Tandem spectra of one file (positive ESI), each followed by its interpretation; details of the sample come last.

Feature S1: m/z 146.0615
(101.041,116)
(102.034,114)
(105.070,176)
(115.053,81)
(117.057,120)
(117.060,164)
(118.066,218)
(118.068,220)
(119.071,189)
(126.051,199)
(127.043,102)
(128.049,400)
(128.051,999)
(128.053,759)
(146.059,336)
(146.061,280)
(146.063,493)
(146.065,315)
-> Ion formula C9H8NO+; adduct and structure open.
Peak assignments: 102.034: C7H4N+; 118.066: C8H8N+; 128.049: C9H6N+; 128.051: C9H6N+; 146.059: C9H8NO+ precursor; 146.061: C9H8NO+ precursor

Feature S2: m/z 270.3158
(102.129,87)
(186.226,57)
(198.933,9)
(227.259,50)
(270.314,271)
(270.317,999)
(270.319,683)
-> Ion formula C18H40N+; adduct and structure open.
Peak assignments: 102.129: C6H16N+; 270.314: C18H40N+ precursor; 270.317: C18H40N+ precursor

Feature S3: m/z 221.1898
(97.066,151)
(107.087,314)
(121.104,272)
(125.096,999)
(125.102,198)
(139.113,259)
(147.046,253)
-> Ion formula C15H25O+; adduct and structure open.
Peak assignments: 107.087: C8H11+; 125.096: C8H13O+; 139.113: C9H15O+

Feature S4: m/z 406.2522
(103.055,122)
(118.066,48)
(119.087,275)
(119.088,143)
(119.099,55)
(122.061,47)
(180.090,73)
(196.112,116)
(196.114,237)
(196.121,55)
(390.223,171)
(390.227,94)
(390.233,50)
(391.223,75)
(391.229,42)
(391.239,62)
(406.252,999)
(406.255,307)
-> [M+H]+ of C30H31N: diAMS, CC(C)(c1ccccc1)c1ccc(Nc2ccc(C(C)(C)c3ccccc3)cc2)cc1.
Peak assignments: 103.055: C8H7+; 118.066: C8H8N+; 119.087: C9H11+; 196.112: C14H14N+; 390.223: C29H28N+; 406.252: C30H32N+ precursor; 406.255: C30H32N+ precursor

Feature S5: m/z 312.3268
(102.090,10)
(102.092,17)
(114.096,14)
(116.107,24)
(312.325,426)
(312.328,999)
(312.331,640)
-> Ion formula C20H42NO+; adduct and structure open.
Ranked candidates for C20H41NO [M+H]+: Icosanamide, CCCCCCCCCCCCCCCCCCCC(N)=O: 0.09; N,N-dimethyloctadecanamide, CCCCCCCCCCCCCCCCCC(=O)N(C)C: 0.04; N-tetradecylhexanamide, CCCCCCCCCCCCCCNC(=O)CCCCC: 0.03; none of these: 0.84
Peak assignments: 102.090: C5H12NO+; 102.092: C5H12NO+; 116.107: C6H14NO+; 312.325: C20H42NO+ precursor; 312.328: C20H42NO+ precursor

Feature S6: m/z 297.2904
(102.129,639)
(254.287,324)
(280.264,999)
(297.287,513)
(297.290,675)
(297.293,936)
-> Ion formula C18H37N2O+; adduct and structure open.
Peak assignments: 102.129: C6H16N+; 280.264: C18H34NO+; 297.287: C18H37N2O+ precursor; 297.290: C18H37N2O+ precursor; 297.293: C18H37N2O+ precursor

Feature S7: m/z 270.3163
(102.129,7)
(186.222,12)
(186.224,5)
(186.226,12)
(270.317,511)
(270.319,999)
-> Ion formula C18H40N+; adduct and structure open.
Peak assignments: 102.129: C6H16N+; 186.222: C12H28N+; 270.317: C18H40N+ precursor

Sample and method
Listed for the study as a whole: Penicillium atramentosum, Vibrio cholerae O1 biovar El Tor
Acquired on: timsTOF fleX
Preparation in this study: LC-TIMS-MS/MS and MALDI-TIMS-qTOF imaging on a timsTOF fleX; samples at 1 mg/mL in methanol.
Sample metadata: method: timsTOF fleX
Data set: TIMSCONVERT Raw Data LC-TIMS-MS/MS MALDI-TIMS-qTOF-DD MAALDI-TIMS-qTOF-IMS
MassIVE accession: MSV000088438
